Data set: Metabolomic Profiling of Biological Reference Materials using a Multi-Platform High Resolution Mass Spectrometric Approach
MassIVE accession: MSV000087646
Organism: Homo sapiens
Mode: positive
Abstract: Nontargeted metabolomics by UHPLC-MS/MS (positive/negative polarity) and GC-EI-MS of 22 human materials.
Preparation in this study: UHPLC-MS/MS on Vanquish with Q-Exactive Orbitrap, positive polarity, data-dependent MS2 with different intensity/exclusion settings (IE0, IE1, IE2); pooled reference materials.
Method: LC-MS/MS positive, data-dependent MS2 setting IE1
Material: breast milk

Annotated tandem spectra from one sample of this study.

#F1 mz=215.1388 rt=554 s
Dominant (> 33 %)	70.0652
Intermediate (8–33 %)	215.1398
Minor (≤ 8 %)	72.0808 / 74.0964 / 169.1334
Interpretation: The ion is C10H19N2O3+. Class: Carboxylic acids and derivatives.
Fragment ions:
70.0652 C4H8N+
74.0964 C4H12N+
169.1334 C9H17N2O+
215.1398 precursor

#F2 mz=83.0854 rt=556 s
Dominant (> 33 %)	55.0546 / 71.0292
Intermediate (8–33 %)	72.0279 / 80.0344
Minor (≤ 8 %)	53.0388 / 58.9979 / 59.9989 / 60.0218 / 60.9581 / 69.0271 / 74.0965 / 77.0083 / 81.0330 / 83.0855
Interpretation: The ion is C6H11+.
Fragment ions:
55.0546 C4H7+
83.0855 precursor
Possible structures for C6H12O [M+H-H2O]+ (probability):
3-Hexen-1-ol, CCC=CCCO, p=0.20
1-hexen-3-ol, C=CC(O)CCC, p=0.08
Cyclohexanol, OC1CCCCC1, p=0.06
other, p=0.66

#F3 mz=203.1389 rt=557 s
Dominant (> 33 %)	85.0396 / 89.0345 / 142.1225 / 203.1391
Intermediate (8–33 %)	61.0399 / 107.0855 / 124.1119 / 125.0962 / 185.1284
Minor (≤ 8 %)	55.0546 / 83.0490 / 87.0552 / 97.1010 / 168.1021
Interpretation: Ion C9H19N2O3+, likely [M+H]+ of C9H18N2O3; structure open.
Fragment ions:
55.0546 C4H7+
83.0490 C5H7O+
85.0396 C3H5N2O+
87.0552 C3H7N2O+
89.0345 C2H5N2O2+
97.1010 C7H13+
107.0855 C8H11+
124.1119 C8H14N+
125.0962 C8H13O+
142.1225 C8H16NO+
168.1021 C9H14NO2+
185.1284 C9H17N2O2+
203.1391 precursor

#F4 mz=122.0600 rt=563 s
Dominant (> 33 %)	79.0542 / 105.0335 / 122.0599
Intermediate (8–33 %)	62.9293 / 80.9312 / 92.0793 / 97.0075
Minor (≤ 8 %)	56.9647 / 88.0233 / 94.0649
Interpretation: The ion is C7H8NO+. Class: Benzene and substituted derivatives.
Fragment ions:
79.0542 C6H7+
94.0649 C6H8N+
105.0335 C7H5O+
122.0599 precursor

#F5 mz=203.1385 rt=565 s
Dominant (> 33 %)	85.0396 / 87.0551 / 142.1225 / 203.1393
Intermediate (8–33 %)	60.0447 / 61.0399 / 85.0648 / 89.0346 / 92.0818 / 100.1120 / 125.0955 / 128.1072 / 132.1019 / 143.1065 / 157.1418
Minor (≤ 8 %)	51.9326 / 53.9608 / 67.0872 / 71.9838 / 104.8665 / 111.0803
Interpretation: The ion is C9H19N2O3+.
Fragment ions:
60.0447 C2H6NO+
85.0396 C3H5N2O+
85.0648 C5H9O+
87.0551 C3H7N2O+
89.0346 C2H5N2O2+
100.1120 C6H14N+
111.0803 C7H11O+
125.0955 C8H13O+
128.1072 C7H14NO+
132.1019 C6H14NO2+
142.1225 C8H16NO+
143.1065 C8H15O2+
203.1393 precursor

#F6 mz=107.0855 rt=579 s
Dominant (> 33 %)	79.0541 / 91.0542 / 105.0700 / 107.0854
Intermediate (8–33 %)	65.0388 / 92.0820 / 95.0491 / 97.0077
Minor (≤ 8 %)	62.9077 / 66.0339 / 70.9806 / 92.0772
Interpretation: The ion is C8H11+.
Fragment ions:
65.0388 C5H5+
79.0541 C6H7+
91.0542 C7H7+
107.0854 precursor
Possible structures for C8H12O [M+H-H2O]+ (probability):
2,5-dimethylcyclohexa-2,4-dien-1-ol, CC1=CC=C(C)C(O)C1, p=0.07
1,5-dimethylcyclohexa-2,4-dien-1-ol, CC1=CC=CC(C)(O)C1, p=0.06
1,4-dimethylcyclohexa-2,4-dien-1-ol, CC1=CCC(C)(O)C=C1, p=0.05
other, p=0.82

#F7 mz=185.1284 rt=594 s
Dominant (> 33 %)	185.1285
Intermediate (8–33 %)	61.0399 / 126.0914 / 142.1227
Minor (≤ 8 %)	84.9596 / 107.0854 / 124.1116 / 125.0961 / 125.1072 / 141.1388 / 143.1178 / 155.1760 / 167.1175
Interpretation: The ion is C9H17N2O2+. Class: Organic carbonic acids and derivatives.
Fragment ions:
107.0854 C8H11+
124.1116 C8H14N+
125.0961 C8H13O+
125.1072 C7H13N2+
126.0914 C7H12NO+
141.1388 C8H17N2+
142.1227 C8H16NO+
143.1178 C7H15N2O+
167.1175 C9H15N2O+
185.1285 precursor

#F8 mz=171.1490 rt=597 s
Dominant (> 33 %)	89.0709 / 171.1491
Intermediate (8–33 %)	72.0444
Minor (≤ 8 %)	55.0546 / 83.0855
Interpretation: Ion C9H19N2O+, likely [M+H]+ of C9H18N2O; structure open.
Fragment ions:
55.0546 C4H7+
72.0444 C3H6NO+
83.0855 C6H11+
89.0709 C3H9N2O+
171.1491 precursor
Possible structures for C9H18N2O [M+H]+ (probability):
3-Cyclohexyl-1,1-dimethylurea, CN(C)C(=O)NC1CCCCC1, p=0.28
other, p=0.72

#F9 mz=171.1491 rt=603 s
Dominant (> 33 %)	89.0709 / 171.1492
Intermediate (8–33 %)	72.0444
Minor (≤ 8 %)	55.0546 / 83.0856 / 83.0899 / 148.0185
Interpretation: Ion C9H19N2O+, likely [M+H]+ of C9H18N2O; structure open.
Fragment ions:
72.0444 C3H6NO+
83.0856 C6H11+
89.0709 C3H9N2O+
171.1492 precursor
Possible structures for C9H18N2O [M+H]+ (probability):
3-Cyclohexyl-1,1-dimethylurea, CN(C)C(=O)NC1CCCCC1, p=0.28
other, p=0.72

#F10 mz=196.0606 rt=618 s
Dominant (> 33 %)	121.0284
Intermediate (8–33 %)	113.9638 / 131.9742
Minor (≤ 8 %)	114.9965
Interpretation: The ion is C9H10NO4+.
Fragment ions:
121.0284 C7H5O2+

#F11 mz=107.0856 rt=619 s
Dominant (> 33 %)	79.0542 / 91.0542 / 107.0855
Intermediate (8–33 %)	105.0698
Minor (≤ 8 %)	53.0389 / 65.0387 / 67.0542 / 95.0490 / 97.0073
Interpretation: The ion is C8H11+.
Fragment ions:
65.0387 C5H5+
79.0542 C6H7+
91.0542 C7H7+
107.0855 precursor

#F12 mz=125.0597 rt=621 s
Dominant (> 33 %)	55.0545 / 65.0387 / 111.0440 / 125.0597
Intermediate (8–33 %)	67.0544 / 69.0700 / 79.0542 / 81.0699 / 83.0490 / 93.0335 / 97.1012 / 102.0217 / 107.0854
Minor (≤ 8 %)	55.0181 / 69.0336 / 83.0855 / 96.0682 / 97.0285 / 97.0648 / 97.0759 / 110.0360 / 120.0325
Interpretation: The ion is C7H9O2+.
Fragment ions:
55.0181 C3H3O+
55.0545 C4H7+
65.0387 C5H5+
67.0544 C5H7+
69.0700 C5H9+
79.0542 C6H7+
81.0699 C6H9+
83.0490 C5H7O+
93.0335 C6H5O+
97.0285 C5H5O2+
111.0440 C6H7O2+
125.0597 precursor
Possible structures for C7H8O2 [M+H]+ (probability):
Guaiacol, COc1ccccc1O, p=0.13
other, p=0.87

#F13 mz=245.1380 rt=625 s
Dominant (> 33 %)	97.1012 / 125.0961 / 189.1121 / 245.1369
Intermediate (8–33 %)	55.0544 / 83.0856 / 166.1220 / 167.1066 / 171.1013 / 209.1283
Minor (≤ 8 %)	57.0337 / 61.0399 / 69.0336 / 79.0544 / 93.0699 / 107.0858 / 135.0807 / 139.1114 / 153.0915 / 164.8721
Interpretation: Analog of Diethyl 2-methyl-3-oxosuccinate (CCOC(=O)C(=O)C(C)C(=O)OCC); mass difference +42.0470, +C3H6. That gives C12H20O5 ([M+H]+). The scaffold is a hypothesis.
Fragment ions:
55.0544 C4H7+
57.0337 C3H5O+
69.0336 C4H5O+
79.0544 C6H7+
83.0856 C6H11+
93.0699 C7H9+
97.1012 C7H13+
107.0858 C8H11+
125.0961 C8H13O+
135.0807 C9H11O+
153.0915 C9H13O2+
171.1013 C9H15O3+
189.1121 C9H17O4+
245.1369 precursor

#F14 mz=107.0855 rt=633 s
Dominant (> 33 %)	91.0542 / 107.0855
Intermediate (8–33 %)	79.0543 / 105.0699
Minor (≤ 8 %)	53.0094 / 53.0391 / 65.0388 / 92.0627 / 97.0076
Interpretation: The ion is C8H11+.
Fragment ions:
53.0391 C4H5+
65.0388 C5H5+
79.0543 C6H7+
91.0542 C7H7+
107.0855 precursor

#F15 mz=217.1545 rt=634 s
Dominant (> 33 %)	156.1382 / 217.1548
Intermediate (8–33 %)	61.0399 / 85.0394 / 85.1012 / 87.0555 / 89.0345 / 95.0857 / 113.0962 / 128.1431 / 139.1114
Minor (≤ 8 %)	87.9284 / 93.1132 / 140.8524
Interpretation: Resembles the [M+NH4]+ spectrum of prima-1 (O=C1C2CCN(CC2)C1(CO)CO, m/z 203.1390); the precursor differs by +CH2. Formula C10H17NO3, [M+NH4]+. Treat the relationship as a lead only.
Fragment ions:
85.0394 C3H5N2O+
85.1012 C6H13+
87.0555 C3H7N2O+
89.0345 C2H5N2O2+
95.0857 C7H11+
113.0962 C7H13O+
128.1431 C8H18N+
139.1114 C9H15O+
156.1382 C9H18NO+
217.1548 precursor

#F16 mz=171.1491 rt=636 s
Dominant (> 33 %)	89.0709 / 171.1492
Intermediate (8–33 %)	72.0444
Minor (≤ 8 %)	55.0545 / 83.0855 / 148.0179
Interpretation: Ion C9H19N2O+, likely [M+H]+ of C9H18N2O; structure open.
Fragment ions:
55.0545 C4H7+
72.0444 C3H6NO+
83.0855 C6H11+
89.0709 C3H9N2O+
171.1492 precursor
Possible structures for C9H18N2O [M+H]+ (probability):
3-Cyclohexyl-1,1-dimethylurea, CN(C)C(=O)NC1CCCCC1, p=0.28
other, p=0.72

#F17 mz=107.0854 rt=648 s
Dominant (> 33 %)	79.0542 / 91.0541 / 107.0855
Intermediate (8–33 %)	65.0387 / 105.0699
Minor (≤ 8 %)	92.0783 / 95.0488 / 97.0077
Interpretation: The ion is C8H11+.
Fragment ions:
65.0387 C5H5+
79.0542 C6H7+
91.0541 C7H7+
107.0855 precursor
Possible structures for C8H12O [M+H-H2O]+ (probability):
2,5-dimethylcyclohexa-2,4-dien-1-ol, CC1=CC=C(C)C(O)C1, p=0.07
1,5-dimethylcyclohexa-2,4-dien-1-ol, CC1=CC=CC(C)(O)C1, p=0.06
1,4-dimethylcyclohexa-2,4-dien-1-ol, CC1=CCC(C)(O)C=C1, p=0.05
other, p=0.82

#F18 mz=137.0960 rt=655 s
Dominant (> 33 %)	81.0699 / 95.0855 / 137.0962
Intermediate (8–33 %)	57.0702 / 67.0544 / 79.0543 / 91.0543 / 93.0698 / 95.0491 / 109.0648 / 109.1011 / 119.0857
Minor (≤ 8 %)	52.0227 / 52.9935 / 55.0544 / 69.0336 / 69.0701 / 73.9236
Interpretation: The ion is C9H13O+.
Fragment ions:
57.0702 C4H9+
67.0544 C5H7+
69.0336 C4H5O+
69.0701 C5H9+
79.0543 C6H7+
81.0699 C6H9+
91.0543 C7H7+
93.0698 C7H9+
95.0491 C6H7O+
95.0855 C7H11+
109.0648 C7H9O+
109.1011 C8H13+
119.0857 C9H11+
137.0962 precursor
Possible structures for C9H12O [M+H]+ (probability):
4-Ethyl-2-methylphenol, CCc1ccc(O)c(C)c1, p=0.05
2-Ethyl-6-methylphenol, CCc1cccc(C)c1O, p=0.04
Cc1ccc(C(C)O)cc1, p=0.04
2-Ethyl-4-methylphenol, CCc1cc(C)ccc1O, p=0.03
other, p=0.84

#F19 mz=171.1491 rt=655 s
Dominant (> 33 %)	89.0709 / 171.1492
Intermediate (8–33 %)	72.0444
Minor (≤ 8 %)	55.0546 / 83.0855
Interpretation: Ion C9H19N2O+, likely [M+H]+ of C9H18N2O; structure open.
Fragment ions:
55.0546 C4H7+
72.0444 C3H6NO+
83.0855 C6H11+
89.0709 C3H9N2O+
171.1492 precursor
Possible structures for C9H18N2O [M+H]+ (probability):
3-Cyclohexyl-1,1-dimethylurea, CN(C)C(=O)NC1CCCCC1, p=0.28
other, p=0.72

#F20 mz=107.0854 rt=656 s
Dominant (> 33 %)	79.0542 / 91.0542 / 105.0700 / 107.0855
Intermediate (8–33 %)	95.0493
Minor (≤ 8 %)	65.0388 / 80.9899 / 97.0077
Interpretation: The ion is C8H11+.
Fragment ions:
65.0388 C5H5+
79.0542 C6H7+
91.0542 C7H7+
107.0855 precursor
Possible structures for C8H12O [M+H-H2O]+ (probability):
2,5-dimethylcyclohexa-2,4-dien-1-ol, CC1=CC=C(C)C(O)C1, p=0.07
1,5-dimethylcyclohexa-2,4-dien-1-ol, CC1=CC=CC(C)(O)C1, p=0.06
1,4-dimethylcyclohexa-2,4-dien-1-ol, CC1=CCC(C)(O)C=C1, p=0.05
other, p=0.82

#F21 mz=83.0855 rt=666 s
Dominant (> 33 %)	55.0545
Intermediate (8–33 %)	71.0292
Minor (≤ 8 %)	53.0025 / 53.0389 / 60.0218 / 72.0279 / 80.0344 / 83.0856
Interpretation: The ion is C6H11+.
Fragment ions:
55.0545 C4H7+
83.0856 precursor
Possible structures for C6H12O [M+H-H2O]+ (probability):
3-Hexen-1-ol, CCC=CCCO, p=0.10
1-hexen-3-ol, C=CC(O)CCC, p=0.08
Cyclohexanol, OC1CCCCC1, p=0.06
other, p=0.76

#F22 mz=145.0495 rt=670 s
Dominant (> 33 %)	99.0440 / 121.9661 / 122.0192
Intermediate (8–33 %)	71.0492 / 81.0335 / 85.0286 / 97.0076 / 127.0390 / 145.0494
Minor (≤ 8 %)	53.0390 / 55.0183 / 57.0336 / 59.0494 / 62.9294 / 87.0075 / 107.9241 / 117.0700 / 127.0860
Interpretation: The ion is C6H9O4+.
Fragment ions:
53.0390 C4H5+
55.0183 C3H3O+
71.0492 C4H7O+
81.0335 C5H5O+
85.0286 C4H5O2+
87.0075 C3H3O3+
99.0440 C5H7O2+
127.0390 C6H7O3+
145.0494 precursor

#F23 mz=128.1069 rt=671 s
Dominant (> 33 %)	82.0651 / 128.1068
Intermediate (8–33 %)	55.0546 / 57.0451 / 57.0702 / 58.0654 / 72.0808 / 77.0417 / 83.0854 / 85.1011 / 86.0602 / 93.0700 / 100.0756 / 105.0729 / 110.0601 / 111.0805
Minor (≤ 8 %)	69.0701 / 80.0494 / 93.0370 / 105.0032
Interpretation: Ion C7H14NO+, likely [M+H]+ of C7H13NO; structure open. Class: Carboxylic acids and derivatives.
Fragment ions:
55.0546 C4H7+
57.0702 C4H9+
58.0654 C3H8N+
69.0701 C5H9+
72.0808 C4H10N+
80.0494 C5H6N+
82.0651 C5H8N+
83.0854 C6H11+
85.1011 C6H13+
86.0602 C4H8NO+
93.0700 C7H9+
100.0756 C5H10NO+
111.0805 C7H11O+
128.1068 precursor
Possible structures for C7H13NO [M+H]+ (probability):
Cyclohexanecarboxamide, NC(=O)C1CCCCC1, p=0.30
2-methylhex-2-enamide, CCCC=C(C)C(N)=O, p=0.04
2,2,3-trimethylcyclopropane-1-carboxamide, CC1C(C(N)=O)C1(C)C, p=0.04
other, p=0.62

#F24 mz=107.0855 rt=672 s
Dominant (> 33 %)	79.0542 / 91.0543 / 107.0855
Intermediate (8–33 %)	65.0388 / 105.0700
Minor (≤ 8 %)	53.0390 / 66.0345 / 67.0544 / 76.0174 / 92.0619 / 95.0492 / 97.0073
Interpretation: The ion is C8H11+.
Fragment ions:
53.0390 C4H5+
65.0388 C5H5+
67.0544 C5H7+
79.0542 C6H7+
91.0543 C7H7+
107.0855 precursor

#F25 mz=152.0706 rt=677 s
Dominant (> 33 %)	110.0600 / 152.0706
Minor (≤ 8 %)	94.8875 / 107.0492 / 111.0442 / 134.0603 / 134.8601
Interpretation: The ion is C8H10NO2+.
Fragment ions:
110.0600 C6H8NO+
111.0442 C6H7O2+
134.0603 C8H8NO+
152.0706 precursor
